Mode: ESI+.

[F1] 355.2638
355.264,100 = precursor
213.164,14 = C16H21+
159.117,12 = C12H15+
145.101,10 = C11H13+
107.086,10 = C8H11+
105.070,9 = C8H9+
95.086,8 = C7H11+
147.117,8 = C11H15+
81.070,8 = C6H9+
119.086,8 = C9H11+
133.101,7 = C10H13+
337.253,7 = C24H33O+ (loss of H2O)
93.070,6 = C7H9+
161.133,6 = C12H17+
173.132,6 = C13H17+
121.101,6 = C9H13+
241.196,5 = C18H25+
185.132,5 = C14H17+
199.148,5 = C15H19+
227.179,5 = C17H23+
135.117,5 = C10H15+
131.085,5 = C10H11+
215.179,4 = C16H23+
109.101,4 = C8H13+
319.242,4 = C24H31+ (loss of 2 H2O)
175.148,4 = C13H19+
101.060,4 = C5H9O2+
207.138,4 = C13H19O2+
What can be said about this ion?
Composition C24H35O2+; not identified further. Class: Steroids and steroid derivatives. Estimated probability 1.00. tR 258 s.

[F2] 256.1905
86.096,100 = C5H12N+
132.102,61 = C6H14NO2+
224.124,20
233.130,19
215.119,17
97.101,15 = C7H13+
256.190,14 = precursor
55.055,13 = C4H7+
206.114,13
125.096,8 = C8H13O+
56.965,8
210.185,7 = C13H24NO+ (loss of CH2O2)
81.070,6 = C6H9+
200.114,4
67.055,4 = C5H7+
197.109,4
107.085,3 = C8H11+
69.070,3 = C5H9+
55.018,3 = C3H3O+
83.086,3 = C6H11+
95.085,3 = C7H11+
242.135,3
105.071,3
159.119,2
79.054,2 = C6H7+
122.075,2
What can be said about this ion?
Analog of FA 12:1 amide of leucine; mass difference -56.0626, -C4H8. That gives C14H25NO3 ([M+H]+). The scaffold is a hypothesis. tR 272 s.

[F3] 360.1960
121.065,100 = C8H9O+
360.195,39 = precursor
240.138,27 = C16H18NO+
91.054,9 = C7H7+
162.091,7 = C10H12NO+
205.101,5 = C16H13+
93.070,5 = C7H9+
107.049,3
103.054,2
What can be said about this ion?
C24H26NO2+; most likely C24H25NO2 as [M+H]+. No structure assigned. Estimated probability 0.78. tR 259 s.

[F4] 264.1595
86.096,100 = C5H12N+
132.102,61 = C6H14NO2+
105.070,46 = C8H9+
218.154,8 = C14H20NO+ (loss of CH2O2)
133.065,2
Identity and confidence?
C15H22NO3+; most likely C15H21NO3 as [M+H]+. No structure assigned. Class: Carboxylic acids and derivatives. Estimated probability 0.99. tR 268 s.

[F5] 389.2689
371.258,100 = C24H35O3+ (loss of H2O)
389.269,21 = precursor
353.247,20 = C24H33O2+ (loss of 2 H2O)
159.117,14 = C12H15+
213.164,13 = C16H21+
95.085,11 = C7H11+
171.117,11 = C13H15+
145.101,10 = C11H13+
261.148,10 = C16H21O3+
335.236,9 = C24H31O+ (loss of 3 H2O)
133.101,9 = C10H13+
199.148,8 = C15H19+
157.101,8 = C12H13+
173.132,7 = C13H17+
107.086,7 = C8H11+
105.070,7 = C8H9+
119.086,6 = C9H11+
155.070,6 = C8H11O3+
93.070,6 = C7H9+
211.149,6 = C16H19+
147.117,6 = C11H15+
131.086,6 = C10H11+
121.101,5 = C9H13+
215.143,5 = C15H19O+
325.252,5 = C23H33O+ (loss of CH2O2 + H2O)
81.070,5 = C6H9+
227.180,5 = C17H23+
197.133,5 = C15H17+
Which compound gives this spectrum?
Ion formula probably C24H37O4+. Another ion of the same compound would help confirm this. Estimated probability 0.88. tR 256 s.

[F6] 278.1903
278.190,100 = precursor
233.132,41 = C18H17+ (loss of C2H7N)
91.054,35 = C7H7+ benzyl/tropylium
105.070,32 = C8H9+
117.070,27 = C9H9+
191.085,14 = C15H11+ (loss of C5H13N)
84.081,10 = C5H10N+
155.085,9 = C12H11+
218.109,7 = C17H14+•
205.101,6 = C16H13+ from *C=C1c2ccccc2CCc2ccccc21
179.085,4 = C14H11+ (loss of C6H13N)
58.066,4 = C3H8N+ dimethyliminium
178.078,3
129.070,3 = C10H9+
204.093,2
193.101,2 = C15H13+ (loss of C5H11N)
207.117,1 = C16H15+ from *C=C1c2ccccc2CCc2ccccc21
141.070,1 = C11H9+
203.085,1
Best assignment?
[M+H]+, C20H23N, c1ccc2c(c1)CCc1ccccc1C2=CCCN(C)C, Amitriptyline [level 2]. Belongs to Dibenzocycloheptenes. tR 266 s.

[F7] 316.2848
316.285,100 = precursor
83.086,46 = C6H11+
69.070,45 = C5H9+
97.101,45 = C7H13+
298.274,33 = C18H36NO2+ (loss of H2O)
111.117,22 = C8H15+
95.085,20 = C7H11+
81.070,18 = C6H9+
263.237,18 = C18H31O+ (loss of 2 H2O + NH3)
55.055,18 = C4H7+
245.226,18 = C18H29+ (loss of H9NO3)
109.101,14 = C8H13+
147.117,13 = C11H15+
57.070,12 = C4H9+
161.132,12 = C12H17+
133.101,12 = C10H13+
186.149,11 = C10H20NO2+
125.132,9 = C9H17+
175.148,9
149.132,9 = C11H17+
165.127,9 = C11H17O+
119.085,8 = C9H11+
123.117,8 = C9H15+
107.085,8 = C8H11+
163.148,8 = C12H19+
151.112,8 = C10H15O+
71.086,8 = C5H11+
135.117,7 = C10H15+
Best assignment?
Composition C18H38NO3+; not identified further. Estimated probability 1.00. tR 258 s.

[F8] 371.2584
371.258,100 = precursor
353.247,74 = C24H33O2+ (loss of H2O)
335.236,26 = C24H31O+ (loss of 2 H2O)
159.117,16 = C12H15+
229.159,15 = C16H21O+
157.101,12 = C12H13+
227.143,11 = C16H19O+
175.112,11 = C12H15O+
211.148,10 = C16H19+
95.086,10 = C7H11+
147.117,10 = C11H15+
325.253,9 = C23H33O+ (loss of CH2O2)
145.101,9 = C11H13+
133.101,8 = C10H13+
199.148,8 = C15H19+
107.086,8 = C8H11+
197.132,8 = C15H17+
111.081,8 = C7H11O+
119.086,8 = C9H11+
317.226,8 = C24H29+ (loss of 3 H2O)
109.101,8 = C8H13+
93.070,7 = C7H9+
135.117,7 = C10H15+
121.101,7 = C9H13+
161.133,7 = C12H17+
261.184,6 = C17H25O2+
81.070,6 = C6H9+
177.127,6 = C12H17O+
What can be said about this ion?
Composition C24H35O3+; not identified further. Class: Steroids and steroid derivatives. Estimated probability 1.00. tR 261 s.

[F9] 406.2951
121.065,100 = C8H9O+
192.138,62 = C12H18NO+
306.206,43 = C18H28NO3+
320.222,39 = C19H30NO3+ (loss of C5H10O)
206.154,34 = C13H20NO+
406.296,20 = precursor
186.149,8 = C10H20NO2+
200.164,6 = C11H22NO2+
168.138,4
72.081,3
86.097,3
220.170,3
182.153,3
93.070,2
Which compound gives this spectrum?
Composition C24H40NO4+; not identified further. Estimated probability 0.92. tR 268 s.

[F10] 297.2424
113.096,100 = C7H13O+
85.101,75 = C6H13+
279.232,62 = C18H31O2+ (loss of H2O)
95.086,43 = C7H11+
81.070,43 = C6H9+
133.101,42 = C10H13+
67.055,35 = C5H7+
149.133,32 = C11H17+
261.222,25 = C18H29O+ (loss of 2 H2O)
93.070,21 = C7H9+
109.101,20 = C8H13+
57.070,19 = C4H9+
167.143,16 = C11H19O+
121.101,16 = C9H13+
69.070,15 = C5H9+
151.112,15 = C10H15O+
243.211,14 = C18H27+ (loss of 3 H2O)
123.117,14 = C9H15+
107.086,13 = C8H11+
91.054,12 = C7H7+
135.117,11 = C10H15+
97.101,10 = C7H13+
147.117,10 = C11H15+
83.086,9 = C6H11+
149.096,9 = C10H13O+
99.080,9 = C6H11O+
184.103,9
181.158,8 = C12H21O+
Identity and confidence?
C18H33O3+; most likely C18H32O3 as [M+H]+. No structure assigned. Class: Fatty Acyls. Estimated probability 0.70. tR 269 s.

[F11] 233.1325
233.133,100 = precursor
91.054,48 = C7H7+
105.070,24 = C8H9+
117.070,19 = C9H9+
191.085,17 = C15H11+ (loss of C3H6)
218.109,14 = C17H14+•
205.101,11 = C16H13+ (loss of C2H4)
155.085,10 = C12H11+ (loss of C6H6)
204.094,5 = C16H12+•
178.077,4
203.086,2 = C16H11+ (loss of C2H6)
129.070,2
131.086,2
141.070,2
144.045,1
215.142,1
115.053,1
179.085,1
133.101,1
173.132,1
192.093,1
Identity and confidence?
Composition C18H17+; not identified further. Estimated probability 1.00. tR 265 s.

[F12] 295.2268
277.216,100 = C18H29O2+ (loss of H2O)
67.055,59 = C5H7+
81.070,58 = C6H9+
93.070,56 = C7H9+
151.112,50 = C10H15O+
95.086,49 = C7H11+
107.085,43 = C8H11+
71.086,39 = C5H11+
83.086,38 = C6H11+
99.080,37 = C6H11O+
111.081,36 = C7H11O+
109.101,35 = C8H13+
69.070,32 = C5H9+
105.070,31 = C8H9+
121.101,30 = C9H13+
147.117,30 = C11H15+
133.101,28 = C10H13+
165.127,27 = C11H17O+
135.117,27 = C10H15+
95.049,26 = C6H7O+
119.085,26 = C9H11+
79.054,25 = C6H7+
91.054,23 = C7H7+
97.101,23 = C7H13+
149.132,22 = C11H17+
55.055,21 = C4H7+
259.206,19 = C18H27O+ (loss of 2 H2O)
123.117,18 = C9H15+
Which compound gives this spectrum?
Composition C18H31O3+; not identified further. Estimated probability 1.00. tR 262 s.

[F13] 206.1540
105.070,100 = C8H9+
122.096,70 = C8H12N+ (loss of C5H8O)
57.070,31 = C4H9+
206.154,25 = precursor
85.065,6 = C5H9O+
Which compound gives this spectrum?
Composition C13H20NO+; not identified further. Class: Fatty Acyls. Estimated probability 1.00. tR 267 s.

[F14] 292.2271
292.227,100 = precursor
222.149,19 = C13H20NO2+ (loss of C5H10)
274.216,15 = C18H28NO+ (loss of H2O)
176.143,7 = C12H18N+
94.065,6 = C6H8N+
246.221,5 = C17H28N+ (loss of CH2O2)
105.070,4 = C8H9+
208.133,3 = C12H18NO2+ (loss of C6H12)
204.137,3 = C13H18NO+ (loss of C5H12O)
274.188,3
106.065,2 = C7H8N+
162.128,2 = C11H16N+
121.065,2 = C8H9O+
55.055,2 = C4H7+
150.128,2 = C10H16N+
136.112,2 = C9H14N+
95.086,1 = C7H11+
124.039,1 = C6H6NO2+
190.122,1 = C12H16NO+
81.070,1 = C6H9+
186.059,1
114.061,1
120.081,1 = C8H10N+
107.085,1 = C8H11+
109.101,1 = C8H13+
101.060,1 = C5H9O2+
80.050,1 = C5H6N+
98.060,1 = C5H8NO+
Which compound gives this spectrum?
Composition C18H30NO2+; not identified further. Estimated probability 0.99. tR 268 s.

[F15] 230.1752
86.097,100 = C5H12N+
132.102,49 = C6H14NO2+ (loss of C6H10O)
81.070,28 = C6H9+
99.080,6 = C6H11O+
184.169,5 = C11H22NO+ (loss of CH2O2)
71.086,4 = C5H11+
127.032,3
69.070,3 = C5H9+
186.105,2
What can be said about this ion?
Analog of Leu-C7:0 (CCCCCCC(=O)NC(CC(C)C)C(=O)O); mass difference -14.0157, -CH2. Ion C12H24NO3+, neutral C12H23NO3. Suggests one CH2 fewer (demethylated form or lower homolog). Treat the relationship as a lead only. tR 260 s.

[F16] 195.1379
81.070,100 = C6H9+
135.117,72 = C10H15+ (loss of C2H4O2)
93.070,67 = C7H9+
195.138,51 = precursor
67.055,45 = C5H7+
95.086,44 = C7H11+
133.101,40 = C10H13+ (loss of C2H6O2)
149.132,37 = C11H17+ (loss of CH2O2)
177.127,35 = C12H17O+ (loss of H2O)
107.085,35 = C8H11+ (loss of C4H8O2)
91.054,34 = C7H7+
159.117,28 = C12H15+ (loss of 2 H2O)
79.054,27 = C6H7+
81.034,20 = C5H5O+
131.085,20 = C10H11+ (loss of C2H8O2)
69.070,17 = C5H9+
117.070,17 = C9H9+ (loss of C3H10O2)
97.065,16 = C6H9O+ (loss of C6H10O)
121.101,16 = C9H13+ (loss of C3H6O2)
136.048,13
121.065,12 = C8H9O+ (loss of C4H10O)
83.086,11 = C6H11+
83.049,10 = C5H7O+
55.055,10 = C4H7+
135.080,9 = C9H11O+ (loss of C3H8O)
111.080,9 = C7H11O+ (loss of C5H8O)
151.112,9 = C10H15O+ (loss of C2H4O)
105.070,9 = C8H9+ (loss of C4H10O2)
Best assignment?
Composition C12H19O2+; not identified further. Estimated probability 1.00. tR 265 s.

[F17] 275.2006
275.201,100 = precursor
133.101,27 = C10H13+
105.070,26 = C8H9+
147.117,22 = C11H15+
91.054,13 = C7H7+
119.085,13 = C9H11+
257.190,12 = C18H25O+ (loss of H2O)
145.102,11 = C11H13+
159.117,10 = C12H15+
81.070,10 = C6H9+
95.086,8 = C7H11+
131.086,8 = C10H11+
93.070,8 = C7H9+
161.133,7 = C12H17+
117.070,7 = C9H9+
107.086,7 = C8H11+
79.054,7 = C6H7+
67.055,6 = C5H7+
121.101,6 = C9H13+
69.070,5 = C5H9+
161.096,5 = C11H13O+
135.081,5 = C9H11O+
239.179,5 = C18H23+ (loss of 2 H2O)
173.132,5 = C13H17+
229.196,4
149.097,4 = C10H13O+
144.044,4
163.112,4 = C11H15O+
What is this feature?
Composition C18H27O2+; not identified further. Class: Fatty Acyls. Estimated probability 1.00. tR 259 s.

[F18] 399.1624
399.163,100 = precursor
295.115,37 = C13H20NaO6+
209.078,34 = C9H14NaO4+
213.074,27 = C8H14NaO5+
299.110,13 = C12H20NaO7+
195.063,8 = C8H12NaO4+
195.099,8 = C9H16NaO3+
193.120,6 = C10H18NaO2+
336.229,5
265.143,3 = C15H21O4+
363.367,2
365.793,2
196.817,2
155.968,2
53.963,2
71.991,2
What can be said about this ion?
C17H28NaO9+; most likely C17H28O9 as [M+Na]+. No structure assigned. Class: Carboxylic acids and derivatives. Estimated probability 0.97. tR 264 s.
Ranked candidates for C17H28O9 [M+Na]+: COC(=O)CC(C)OC(=O)CC(C)OC(=O)CC(C)OC(=O)CC(C)O (in silico) (20%); not listed (80%)

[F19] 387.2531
351.232,100 = C24H31O2+ (loss of 2 H2O)
387.253,89 = precursor
369.242,79 = C24H33O3+ (loss of H2O)
305.226,34 = C23H29+ (loss of CH6O4)
333.223,31
323.236,28 = C23H31O+ (loss of CH2O2 + H2O)
243.138,28 = C16H19O2+
269.154,17 = C18H21O2+
223.148,16 = C17H19+
95.085,15 = C7H11+
225.127,15 = C16H17O+
81.070,15 = C6H9+
105.070,14 = C8H9+
195.117,13 = C15H15+
197.133,13 = C15H17+
206.054,12
183.117,11 = C14H15+
209.133,11 = C16H17+
55.055,11 = C4H7+
145.101,11 = C11H13+
199.148,11 = C15H19+
123.080,10 = C8H11O+
315.209,9
171.117,8 = C13H15+
241.123,8 = C16H17O2+
291.174,8 = C21H23O+ (loss of C3H12O3)
227.143,8 = C16H19O+
295.170,8
Which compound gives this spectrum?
Composition C24H35O4+; not identified further. Class: Steroids and steroid derivatives. Estimated probability 1.00. tR 264 s.

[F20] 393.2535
131.073,100 = C9H9N+•
222.128,43 = C16H16N+
376.227,34 = C25H30NO2+ (loss of NH3)
159.092,31 = C10H11N2+
205.101,28 = C16H13+
91.054,15 = C7H7+
393.256,10 = precursor
144.081,7 = C10H10N+
302.196,5
301.191,4
130.065,3
222.150,2
Annotation?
Composition C25H33N2O2+; not identified further. Estimated probability 0.98. tR 269 s.

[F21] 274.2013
86.096,100 = C5H12N+
132.102,59 = C6H14NO2+
97.101,14 = C7H13+
228.196,9 = C13H26NO2+ (loss of CH2O2)
55.055,9 = C4H7+
125.096,7 = C8H13O+
256.191,7 = C14H26NO3+ (loss of H2O)
210.185,6 = C13H24NO+ (loss of CH2O2 + H2O)
83.086,4 = C6H11+
274.202,3 = precursor
130.086,2 = C6H12NO2+
Annotation?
Level 3: related to the [M+H]+ ion of 3-hydroxylauroyl leucine, CCCCCCCCCC(O)CC(=O)NC(CC(C)C)C(=O)O, with -C4H8 (-56.0626 Da). Likely C14H27NO4, observed as [M+H]+. Suggests C4H8 fewer (shorter chain). tR 270 s.

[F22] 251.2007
251.201,100 = precursor
95.086,71 = C7H11+
81.070,54 = C6H9+
109.101,45 = C8H13+
71.049,44 = C4H7O+
67.055,33 = C5H7+
147.117,32 = C11H15+
123.117,20 = C9H15+
93.070,16 = C7H9+
121.101,16 = C9H13+
107.085,15 = C8H11+
69.070,14 = C5H9+
135.116,13 = C10H15+
233.191,11 = C16H25O+ (loss of H2O)
79.054,11 = C6H7+
91.054,10 = C7H7+
215.179,10 = C16H23+ (loss of 2 H2O)
119.085,9 = C9H11+
83.086,8 = C6H11+
165.127,8 = C11H17O+ (loss of C5H10O)
131.086,7 = C10H11+
111.081,7 = C7H11O+
99.080,7 = C6H11O+
133.101,7 = C10H13+
125.096,6 = C8H13O+
149.132,6 = C11H17+
173.132,6 = C13H17+ (loss of C3H10O2)
137.133,6 = C10H17+
What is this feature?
Composition C16H27O2+; not identified further. Estimated probability 1.00. tR 260 s.

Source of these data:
Source given for the study: environmental samples
MS platform: Q Exactive
Preparation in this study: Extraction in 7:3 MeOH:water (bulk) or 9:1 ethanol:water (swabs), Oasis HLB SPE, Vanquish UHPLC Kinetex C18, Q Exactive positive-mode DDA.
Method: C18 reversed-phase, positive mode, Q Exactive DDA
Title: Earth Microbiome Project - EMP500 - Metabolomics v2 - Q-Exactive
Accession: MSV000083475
